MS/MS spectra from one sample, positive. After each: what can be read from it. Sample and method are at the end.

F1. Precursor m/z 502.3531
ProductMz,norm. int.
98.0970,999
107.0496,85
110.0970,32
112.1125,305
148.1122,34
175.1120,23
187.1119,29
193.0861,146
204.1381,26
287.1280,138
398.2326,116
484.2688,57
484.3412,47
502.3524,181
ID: Tentative composition C30H48NO5+. Class: Steroids and steroid derivatives. Estimated probability 0.86. Elutes at 490 s.
Peak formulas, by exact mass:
- 502.3524 C30H48NO5+ precursor
- 287.1280 C17H19O4+
- 193.0861 C11H13O3+
- 112.1125 C7H14N+
- 107.0496 C7H7O+
- 98.0970 C6H12N+

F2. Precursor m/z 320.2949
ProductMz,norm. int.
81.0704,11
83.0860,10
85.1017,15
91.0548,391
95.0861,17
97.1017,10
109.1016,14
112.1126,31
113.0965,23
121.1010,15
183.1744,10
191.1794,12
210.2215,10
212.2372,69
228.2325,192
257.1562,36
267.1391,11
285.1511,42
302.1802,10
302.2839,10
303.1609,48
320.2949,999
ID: Composition C21H38NO+; not identified further. Class: Benzene and substituted derivatives. Estimated probability 1.00. Elutes at 491 s.
Ranked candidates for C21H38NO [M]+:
- benzyl-(2-hydroxydodecyl)-dimethylazanium, CCCCCCCCCCC(O)C[N+](C)(C)Cc1ccccc1, p=18%
- benzyl-(12-hydroxydodecyl)-dimethylazanium, C[N+](C)(CCCCCCCCCCCCO)Cc1ccccc1, p=12%
- benzyl-(11-hydroxydodecyl)-dimethylazanium, CC(O)CCCCCCCCCC[N+](C)(C)Cc1ccccc1, p=5%
- other, p=65%
Peak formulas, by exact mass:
- 320.2949 C21H38NO+ precursor
- 228.2325 C14H30NO+ loss of C7H8
- 212.2372 C14H30N+
- 113.0965 C7H13O+
- 112.1126 C7H14N+
- 95.0861 C7H11+
- 91.0548 C7H7+

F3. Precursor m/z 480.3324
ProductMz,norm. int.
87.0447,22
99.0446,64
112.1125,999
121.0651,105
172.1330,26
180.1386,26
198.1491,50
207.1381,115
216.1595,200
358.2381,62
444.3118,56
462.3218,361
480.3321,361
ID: Composition C27H46NO6+; not identified further. Class: Steroids and steroid derivatives. Estimated probability 0.95. Elutes at 494 s.
Peak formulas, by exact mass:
- 480.3321 C27H46NO6+ precursor
- 462.3218 C27H44NO5+ loss of H2O
- 444.3118 C27H42NO4+ loss of 2 H2O
- 216.1595 C11H22NO3+
- 207.1381 C13H19O2+
- 198.1491 C11H20NO2+
- 121.0651 C8H9O+
- 112.1125 C7H14N+
- 99.0446 C5H7O2+

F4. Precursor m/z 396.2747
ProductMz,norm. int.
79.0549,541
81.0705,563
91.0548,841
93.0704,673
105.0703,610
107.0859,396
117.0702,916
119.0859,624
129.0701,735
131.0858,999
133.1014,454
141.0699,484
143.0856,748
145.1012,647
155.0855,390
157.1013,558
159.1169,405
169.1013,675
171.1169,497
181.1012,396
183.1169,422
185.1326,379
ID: Composition C22H38NO5+; not identified further. Estimated probability 1.00. Elutes at 496 s.
Peak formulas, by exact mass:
- 185.1326 C14H17+
- 183.1169 C14H15+
- 181.1012 C14H13+
- 171.1169 C13H15+
- 169.1013 C13H13+
- 159.1169 C12H15+
- 157.1013 C12H13+
- 155.0855 C12H11+
- 145.1012 C11H13+
- 143.0856 C11H11+
- 141.0699 C11H9+
- 133.1014 C10H13+
- 131.0858 C10H11+
- 129.0701 C10H9+
- 119.0859 C9H11+
- 117.0702 C9H9+
- 107.0859 C8H11+
- 105.0703 C8H9+
- 93.0704 C7H9+
- 91.0548 C7H7+
- 81.0705 C6H9+
- 79.0549 C6H7+

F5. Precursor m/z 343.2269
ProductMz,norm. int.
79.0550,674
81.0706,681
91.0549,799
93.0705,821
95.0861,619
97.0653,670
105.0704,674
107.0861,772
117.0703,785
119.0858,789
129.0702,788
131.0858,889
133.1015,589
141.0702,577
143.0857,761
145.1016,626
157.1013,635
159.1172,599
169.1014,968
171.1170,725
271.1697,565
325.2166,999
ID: Composition C22H31O3+; not identified further. Estimated probability 1.00. Elutes at 497 s.
Peak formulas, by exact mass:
- 325.2166 C22H29O2+ loss of H2O
- 271.1697 C18H23O2+ loss of C4H8O
- 171.1170 C13H15+
- 169.1014 C13H13+
- 159.1172 C12H15+
- 157.1013 C12H13+
- 145.1016 C11H13+
- 143.0857 C11H11+
- 141.0702 C11H9+
- 133.1015 C10H13+
- 131.0858 C10H11+
- 129.0702 C10H9+
- 119.0858 C9H11+
- 117.0703 C9H9+
- 107.0861 C8H11+
- 105.0704 C8H9+
- 97.0653 C6H9O+
- 95.0861 C7H11+
- 93.0705 C7H9+
- 91.0549 C7H7+
- 81.0706 C6H9+
- 79.0550 C6H7+

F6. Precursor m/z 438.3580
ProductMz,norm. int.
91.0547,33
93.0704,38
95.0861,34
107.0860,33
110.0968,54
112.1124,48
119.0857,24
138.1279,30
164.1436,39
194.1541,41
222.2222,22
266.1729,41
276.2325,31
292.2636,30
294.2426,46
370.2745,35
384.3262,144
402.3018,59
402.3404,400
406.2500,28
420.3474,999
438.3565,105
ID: C26H48NO4+; most likely C26H47NO4 as [M+H]+. No structure assigned. Estimated probability 0.98. Elutes at 501 s.
Ranked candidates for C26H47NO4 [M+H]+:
- CCCCCC(O)C=CC=C(CCCO)CCCCC1NC(C)CCCC1CC(=O)O (in silico), p=10%
- CCCCCC(O)C=CC=C(CCCCC1NC(C)CCCC1CC=O)CC(O)CO (in silico), p=3%
- other, p=87%
Peak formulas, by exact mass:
- 438.3565 C26H48NO4+ precursor
- 420.3474 C26H46NO3+ loss of H2O
- 384.3262 C26H42NO+ loss of 3 H2O
- 294.2426 C18H32NO2+
- 194.1541 C12H20NO+
- 112.1124 C7H14N+
- 110.0968 C7H12N+

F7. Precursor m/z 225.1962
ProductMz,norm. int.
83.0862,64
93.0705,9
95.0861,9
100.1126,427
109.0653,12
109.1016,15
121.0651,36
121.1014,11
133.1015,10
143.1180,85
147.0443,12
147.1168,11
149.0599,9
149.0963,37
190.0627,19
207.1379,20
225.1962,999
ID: [M+H]+ of C13H24N2O: Dicyclohexylurea, O=C(NC1CCCCC1)NC1CCCCC1. Class: Organic carbonic acids and derivatives. Estimated probability 0.93. Elutes at 502 s.
Ranked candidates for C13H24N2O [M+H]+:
- Dicyclohexylurea, O=C(NC1CCCCC1)NC1CCCCC1, p=93%
- other, p=7%
Peak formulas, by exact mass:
- 225.1962 C13H25N2O+ precursor
- 143.1180 C7H15N2O+ loss of C6H10
- 121.0651 C8H9O+
- 100.1126 C6H14N+
- 83.0862 C6H11+

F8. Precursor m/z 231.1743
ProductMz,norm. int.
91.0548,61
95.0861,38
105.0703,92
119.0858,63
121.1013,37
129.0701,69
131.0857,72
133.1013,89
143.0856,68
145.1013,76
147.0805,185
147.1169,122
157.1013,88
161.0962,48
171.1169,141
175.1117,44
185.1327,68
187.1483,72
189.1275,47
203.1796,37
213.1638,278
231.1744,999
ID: Composition C16H23O+; not identified further. Estimated probability 1.00. Elutes at 507 s.
Peak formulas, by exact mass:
- 231.1744 C16H23O+ precursor
- 213.1638 C16H21+ loss of H2O
- 203.1796 C15H23+ loss of CO
- 189.1275 C13H17O+ loss of C3H6
- 187.1483 C14H19+ loss of C2H4O
- 185.1327 C14H17+ loss of C2H6O
- 175.1117 C12H15O+ loss of C4H8
- 171.1169 C13H15+ loss of C3H8O
- 161.0962 C11H13O+ loss of C5H10
- 157.1013 C12H13+ loss of C4H10O
- 147.1169 C11H15+ loss of C5H8O
- 147.0805 C10H11O+ loss of C6H12
- 145.1013 C11H13+ loss of C5H10O
- 143.0856 C11H11+ loss of C5H12O
- 133.1013 C10H13+ loss of C6H10O
- 131.0857 C10H11+
- 129.0701 C10H9+
- 121.1013 C9H13+
- 119.0858 C9H11+
- 105.0703 C8H9+
- 95.0861 C7H11+
- 91.0548 C7H7+

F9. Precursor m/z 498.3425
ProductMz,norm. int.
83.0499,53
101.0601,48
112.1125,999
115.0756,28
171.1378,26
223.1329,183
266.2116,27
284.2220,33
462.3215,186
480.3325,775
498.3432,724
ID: C27H48NO7+; most likely C27H47NO7 as [M+H]+. No structure assigned. Class: Steroids and steroid derivatives. Estimated probability 0.75. Elutes at 510 s.
Peak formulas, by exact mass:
- 498.3432 C27H48NO7+ precursor
- 480.3325 C27H46NO6+ loss of H2O
- 462.3215 C27H44NO5+ loss of 2 H2O
- 223.1329 C13H19O3+
- 112.1125 C7H14N+
- 101.0601 C5H9O2+
- 83.0499 C5H7O+

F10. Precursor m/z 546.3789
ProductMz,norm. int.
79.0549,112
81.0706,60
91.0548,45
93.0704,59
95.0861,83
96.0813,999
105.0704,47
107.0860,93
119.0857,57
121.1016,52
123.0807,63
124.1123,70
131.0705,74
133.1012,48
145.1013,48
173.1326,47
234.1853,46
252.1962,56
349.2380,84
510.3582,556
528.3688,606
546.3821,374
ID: Composition C32H52NO6+; not identified further. Estimated probability 0.98. Elutes at 512 s.
Peak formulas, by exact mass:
- 546.3821 C32H52NO6+ precursor
- 528.3688 C32H50NO5+ loss of H2O
- 510.3582 C32H48NO4+ loss of 2 H2O
- 349.2380 C21H33O4+
- 252.1962 C15H26NO2+
- 234.1853 C15H24NO+
- 173.1326 C13H17+
- 145.1013 C11H13+
- 133.1012 C10H13+
- 131.0705 C6H11O3+
- 124.1123 C8H14N+
- 123.0807 C8H11O+
- 121.1016 C9H13+
- 119.0857 C9H11+
- 107.0860 C8H11+
- 105.0704 C8H9+
- 96.0813 C6H10N+
- 95.0861 C7H11+
- 93.0704 C7H9+
- 91.0548 C7H7+
- 81.0706 C6H9+
- 79.0549 C6H7+

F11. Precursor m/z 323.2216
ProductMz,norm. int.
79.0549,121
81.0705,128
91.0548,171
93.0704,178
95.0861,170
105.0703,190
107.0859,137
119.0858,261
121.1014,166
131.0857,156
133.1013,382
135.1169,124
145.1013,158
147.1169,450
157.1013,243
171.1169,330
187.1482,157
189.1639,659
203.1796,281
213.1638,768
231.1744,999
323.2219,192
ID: Composition C19H31O4+; not identified further. Estimated probability 1.00. Elutes at 512 s.
Peak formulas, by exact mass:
- 323.2219 C19H31O4+ precursor
- 231.1744 C16H23O+ loss of C3H8O3
- 213.1638 C16H21+
- 203.1796 C15H23+
- 189.1639 C14H21+
- 187.1482 C14H19+
- 171.1169 C13H15+
- 157.1013 C12H13+
- 147.1169 C11H15+
- 145.1013 C11H13+
- 135.1169 C10H15+
- 133.1013 C10H13+
- 131.0857 C10H11+
- 121.1014 C9H13+
- 119.0858 C9H11+
- 107.0859 C8H11+
- 105.0703 C8H9+
- 95.0861 C7H11+
- 93.0704 C7H9+
- 91.0548 C7H7+
- 81.0705 C6H9+
- 79.0549 C6H7+

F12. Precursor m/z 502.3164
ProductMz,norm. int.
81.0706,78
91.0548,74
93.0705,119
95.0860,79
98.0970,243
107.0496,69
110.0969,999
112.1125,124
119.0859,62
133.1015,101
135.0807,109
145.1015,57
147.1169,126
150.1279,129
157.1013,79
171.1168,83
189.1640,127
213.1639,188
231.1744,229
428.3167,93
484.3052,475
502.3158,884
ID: Composition C29H44NO6+; not identified further. Estimated probability 0.91. Elutes at 513 s.
Peak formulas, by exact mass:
- 502.3158 C29H44NO6+ precursor
- 428.3167 C27H42NO3+ loss of C2H2O3
- 231.1744 C16H23O+
- 213.1639 C16H21+
- 189.1640 C14H21+
- 171.1168 C13H15+
- 157.1013 C12H13+
- 150.1279 C10H16N+
- 147.1169 C11H15+
- 145.1015 C11H13+
- 135.0807 C9H11O+
- 133.1015 C10H13+
- 119.0859 C9H11+
- 112.1125 C7H14N+
- 110.0969 C7H12N+
- 107.0496 C7H7O+
- 98.0970 C6H12N+
- 95.0860 C7H11+
- 93.0705 C7H9+
- 91.0548 C7H7+
- 81.0706 C6H9+

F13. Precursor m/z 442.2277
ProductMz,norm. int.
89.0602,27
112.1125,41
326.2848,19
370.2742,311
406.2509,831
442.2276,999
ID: Unknown. Elutes at 522 s.

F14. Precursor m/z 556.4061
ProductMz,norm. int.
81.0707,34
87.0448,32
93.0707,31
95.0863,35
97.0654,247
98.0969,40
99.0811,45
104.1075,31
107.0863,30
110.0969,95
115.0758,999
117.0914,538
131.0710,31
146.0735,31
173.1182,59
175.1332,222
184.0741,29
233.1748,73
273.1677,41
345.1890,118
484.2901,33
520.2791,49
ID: C27H58NO10+; most likely C27H54O10 as [M+NH4]+. No structure assigned. Estimated probability 0.94. Elutes at 525 s.
Peak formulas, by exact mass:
- 233.1748 C12H25O4+
- 175.1332 C9H19O3+
- 173.1182 C9H17O3+
- 117.0914 C6H13O2+
- 115.0758 C6H11O2+
- 99.0811 C6H11O+
- 97.0654 C6H9O+

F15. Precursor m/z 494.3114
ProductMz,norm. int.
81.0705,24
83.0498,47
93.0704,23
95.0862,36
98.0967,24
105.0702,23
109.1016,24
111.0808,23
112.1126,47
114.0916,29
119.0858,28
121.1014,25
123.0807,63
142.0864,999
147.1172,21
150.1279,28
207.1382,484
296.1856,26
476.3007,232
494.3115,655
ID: Composition C27H44NO7+; not identified further. Estimated probability 0.94. Elutes at 526 s.
Peak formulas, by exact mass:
- 494.3115 C27H44NO7+ precursor
- 476.3007 C27H42NO6+ loss of H2O
- 207.1382 C13H19O2+
- 142.0864 C7H12NO2+
- 123.0807 C8H11O+
- 112.1126 C7H14N+
- 83.0498 C5H7O+

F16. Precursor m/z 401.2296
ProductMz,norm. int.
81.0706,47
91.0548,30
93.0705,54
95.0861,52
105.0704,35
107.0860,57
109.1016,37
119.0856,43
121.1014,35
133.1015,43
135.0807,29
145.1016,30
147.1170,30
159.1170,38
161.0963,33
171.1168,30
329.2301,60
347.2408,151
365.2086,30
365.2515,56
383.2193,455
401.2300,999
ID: C22H34NaO5+; most likely C22H34O5 as [M+Na]+. No structure assigned. Estimated probability 0.92. Elutes at 530 s.
Peak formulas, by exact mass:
- 401.2300 C22H34NaO5+ precursor
- 383.2193 C22H32NaO4+ loss of H2O
- 171.1168 C13H15+
- 161.0963 C11H13O+
- 159.1170 C12H15+
- 147.1170 C11H15+
- 145.1016 C11H13+
- 135.0807 C9H11O+
- 133.1015 C10H13+
- 121.1014 C9H13+
- 119.0856 C9H11+
- 109.1016 C8H13+
- 107.0860 C8H11+
- 105.0704 C8H9+
- 95.0861 C7H11+
- 93.0705 C7H9+
- 91.0548 C7H7+
- 81.0706 C6H9+

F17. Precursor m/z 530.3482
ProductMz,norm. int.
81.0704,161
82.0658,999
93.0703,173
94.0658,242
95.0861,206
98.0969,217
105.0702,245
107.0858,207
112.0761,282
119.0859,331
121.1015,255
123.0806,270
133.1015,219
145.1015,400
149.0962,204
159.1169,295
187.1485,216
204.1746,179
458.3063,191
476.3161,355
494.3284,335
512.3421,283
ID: Composition C31H48NO6+; not identified further. Estimated probability 0.99. Elutes at 531 s.
Peak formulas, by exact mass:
- 494.3284 C31H44NO4+ loss of 2 H2O
- 476.3161 C31H42NO3+ loss of 3 H2O
- 458.3063 C31H40NO2+ loss of H8O4
- 204.1746 C14H22N+
- 187.1485 C14H19+
- 159.1169 C12H15+
- 149.0962 C10H13O+
- 145.1015 C11H13+
- 133.1015 C10H13+
- 123.0806 C8H11O+
- 121.1015 C9H13+
- 119.0859 C9H11+
- 112.0761 C6H10NO+
- 107.0858 C8H11+
- 105.0702 C8H9+
- 98.0969 C6H12N+
- 95.0861 C7H11+
- 94.0658 C6H8N+
- 93.0703 C7H9+
- 82.0658 C5H8N+
- 81.0704 C6H9+

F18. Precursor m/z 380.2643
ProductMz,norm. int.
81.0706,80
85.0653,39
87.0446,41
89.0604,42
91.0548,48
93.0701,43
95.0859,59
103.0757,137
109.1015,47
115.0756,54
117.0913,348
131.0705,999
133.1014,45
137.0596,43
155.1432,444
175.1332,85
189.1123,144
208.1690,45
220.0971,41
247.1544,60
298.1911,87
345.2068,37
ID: C18H38NO7+; most likely C18H34O7 as [M+NH4]+. No structure assigned. Estimated probability 0.88. Elutes at 532 s.
Peak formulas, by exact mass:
- 247.1544 C12H23O5+
- 189.1123 C9H17O4+
- 175.1332 C9H19O3+
- 155.1432 C10H19O+
- 137.0596 C8H9O2+
- 133.1014 C10H13+
- 131.0705 C6H11O3+
- 117.0913 C6H13O2+
- 115.0756 C6H11O2+
- 109.1015 C8H13+
- 103.0757 C5H11O2+
- 95.0859 C7H11+
- 93.0701 C7H9+
- 91.0548 C7H7+
- 89.0604 C4H9O2+
- 87.0446 C4H7O2+
- 81.0706 C6H9+

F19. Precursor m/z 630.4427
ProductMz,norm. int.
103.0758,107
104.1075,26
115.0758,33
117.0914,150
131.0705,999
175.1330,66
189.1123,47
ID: C30H64NO12+; most likely C30H60O12 as [M+NH4]+. No structure assigned. Estimated probability 0.96. Elutes at 537 s.
Ranked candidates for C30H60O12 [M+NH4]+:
- CC(O)COC(C)COC(C)COC(C)COC(C)COC(C)COC(C)COC(C)COC(C)COC(C)C(=O)O (in silico), p=9%
- CC(O)COC(C)COC(C)COC(C)COC(C)COC(C)COC(C)COC(C)COC(C)COCCC(=O)O, p=6%
- other, p=85%
Peak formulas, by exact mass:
- 189.1123 C9H17O4+
- 175.1330 C9H19O3+
- 131.0705 C6H11O3+
- 117.0914 C6H13O2+
- 103.0758 C5H11O2+

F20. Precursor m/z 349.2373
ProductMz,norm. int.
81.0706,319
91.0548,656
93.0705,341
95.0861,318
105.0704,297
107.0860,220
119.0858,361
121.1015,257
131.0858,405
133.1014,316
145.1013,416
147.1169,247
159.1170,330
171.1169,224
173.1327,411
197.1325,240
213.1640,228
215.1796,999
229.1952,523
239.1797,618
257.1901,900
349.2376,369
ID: Composition C21H33O4+; not identified further. Estimated probability 1.00. Elutes at 550 s.
Peak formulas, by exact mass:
- 349.2376 C21H33O4+ precursor
- 257.1901 C18H25O+ loss of C3H8O3
- 239.1797 C18H23+
- 229.1952 C17H25+
- 215.1796 C16H23+
- 213.1640 C16H21+
- 173.1327 C13H17+
- 171.1169 C13H15+
- 159.1170 C12H15+
- 147.1169 C11H15+
- 145.1013 C11H13+
- 133.1014 C10H13+
- 131.0858 C10H11+
- 121.1015 C9H13+
- 119.0858 C9H11+
- 107.0860 C8H11+
- 105.0704 C8H9+
- 95.0861 C7H11+
- 93.0705 C7H9+
- 91.0548 C7H7+
- 81.0706 C6H9+

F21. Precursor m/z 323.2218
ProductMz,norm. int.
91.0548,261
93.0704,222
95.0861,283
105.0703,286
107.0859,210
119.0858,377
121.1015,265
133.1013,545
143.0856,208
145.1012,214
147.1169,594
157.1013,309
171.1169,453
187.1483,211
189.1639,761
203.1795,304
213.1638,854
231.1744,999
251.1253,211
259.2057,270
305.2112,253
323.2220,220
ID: Composition C19H31O4+; not identified further. Estimated probability 1.00. Elutes at 551 s.
Peak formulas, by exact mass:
- 323.2220 C19H31O4+ precursor
- 305.2112 C19H29O3+ loss of H2O
- 259.2057 C18H27O+ loss of CH2O2 + H2O
- 231.1744 C16H23O+ loss of C3H8O3
- 213.1638 C16H21+
- 203.1795 C15H23+
- 189.1639 C14H21+
- 187.1483 C14H19+
- 171.1169 C13H15+
- 157.1013 C12H13+
- 147.1169 C11H15+
- 145.1012 C11H13+
- 143.0856 C11H11+
- 133.1013 C10H13+
- 121.1015 C9H13+
- 119.0858 C9H11+
- 107.0859 C8H11+
- 105.0703 C8H9+
- 95.0861 C7H11+
- 93.0704 C7H9+
- 91.0548 C7H7+

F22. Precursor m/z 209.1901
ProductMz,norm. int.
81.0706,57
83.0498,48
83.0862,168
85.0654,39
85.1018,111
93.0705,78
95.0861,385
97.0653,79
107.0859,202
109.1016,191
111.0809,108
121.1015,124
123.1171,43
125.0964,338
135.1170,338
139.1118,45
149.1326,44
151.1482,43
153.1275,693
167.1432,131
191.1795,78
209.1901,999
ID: Composition C14H25O+; not identified further. Estimated probability 1.00. Elutes at 559 s.
Ranked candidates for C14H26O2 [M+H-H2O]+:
- 2,4,7,9-Tetramethyl-5-decyne-4,7-diol, CC(C)CC(C)(O)C#CC(C)(O)CC(C)C, p=30%
- other, p=70%
Peak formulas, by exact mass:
- 209.1901 C14H25O+ precursor
- 191.1795 C14H23+ loss of H2O
- 167.1432 C11H19O+ loss of C3H6
- 153.1275 C10H17O+ loss of C4H8
- 151.1482 C11H19+ loss of C3H6O
- 149.1326 C11H17+ loss of C3H8O
- 139.1118 C9H15O+ loss of C5H10
- 135.1170 C10H15+ loss of C4H10O
- 125.0964 C8H13O+ loss of C6H12
- 123.1171 C9H15+ loss of C5H10O
- 121.1015 C9H13+ loss of C5H12O
- 111.0809 C7H11O+ loss of C7H14
- 109.1016 C8H13+
- 107.0859 C8H11+
- 97.0653 C6H9O+
- 95.0861 C7H11+
- 93.0705 C7H9+
- 85.1018 C6H13+
- 85.0654 C5H9O+
- 83.0862 C6H11+
- 83.0498 C5H7O+
- 81.0706 C6H9+

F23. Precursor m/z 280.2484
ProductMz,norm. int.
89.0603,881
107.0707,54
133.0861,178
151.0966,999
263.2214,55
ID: C14H34NO4+; most likely C14H30O4 as [M+NH4]+. No structure assigned. Class: Organooxygen compounds. Estimated probability 0.99. Elutes at 561 s.
Ranked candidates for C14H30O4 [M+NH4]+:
- 2-[2-(2-octoxyethoxy)ethoxy]ethanol, CCCCCCCCOCCOCCOCCO, p=43%
- other, p=57%
Peak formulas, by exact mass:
- 263.2214 C14H31O4+ loss of NH3
- 151.0966 C6H15O4+
- 107.0707 C4H11O3+

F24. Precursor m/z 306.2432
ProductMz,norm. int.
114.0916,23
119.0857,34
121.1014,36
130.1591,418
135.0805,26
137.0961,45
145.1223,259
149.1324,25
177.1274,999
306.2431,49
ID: Composition C19H32NO2+; not identified further. Estimated probability 0.99. Elutes at 562 s.
Peak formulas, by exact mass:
- 306.2431 C19H32NO2+ precursor
- 177.1274 C12H17O+
- 145.1223 C8H17O2+
- 137.0961 C9H13O+
- 130.1591 C8H20N+

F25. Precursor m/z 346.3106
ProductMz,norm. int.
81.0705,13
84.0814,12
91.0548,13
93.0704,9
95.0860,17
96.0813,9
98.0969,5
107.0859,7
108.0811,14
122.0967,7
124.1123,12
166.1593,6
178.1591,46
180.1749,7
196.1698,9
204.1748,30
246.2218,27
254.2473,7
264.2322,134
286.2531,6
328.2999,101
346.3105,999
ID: Composition C23H40NO+; not identified further. Estimated probability 1.00. Elutes at 563 s.
Peak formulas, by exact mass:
- 346.3105 C23H40NO+ precursor
- 328.2999 C23H38N+ loss of H2O
- 286.2531 C20H32N+ loss of C3H8O
- 264.2322 C17H30NO+ loss of C6H10
- 246.2218 C17H28N+
- 204.1748 C14H22N+
- 196.1698 C12H22NO+
- 180.1749 C12H22N+
- 178.1591 C12H20N+
- 166.1593 C11H20N+
- 124.1123 C8H14N+
- 122.0967 C8H12N+
- 108.0811 C7H10N+
- 107.0859 C8H11+
- 98.0969 C6H12N+
- 96.0813 C6H10N+
- 95.0860 C7H11+
- 93.0704 C7H9+
- 91.0548 C7H7+
- 84.0814 C5H10N+
- 81.0705 C6H9+

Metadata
Source given for the study: environmental samples
Mass spectrometer: Q Exactive
Preparation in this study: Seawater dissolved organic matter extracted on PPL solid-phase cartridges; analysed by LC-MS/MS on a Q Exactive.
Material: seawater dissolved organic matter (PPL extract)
Extract: PPL solid phase extraction
Setting: coastal survey (SMART)
Title: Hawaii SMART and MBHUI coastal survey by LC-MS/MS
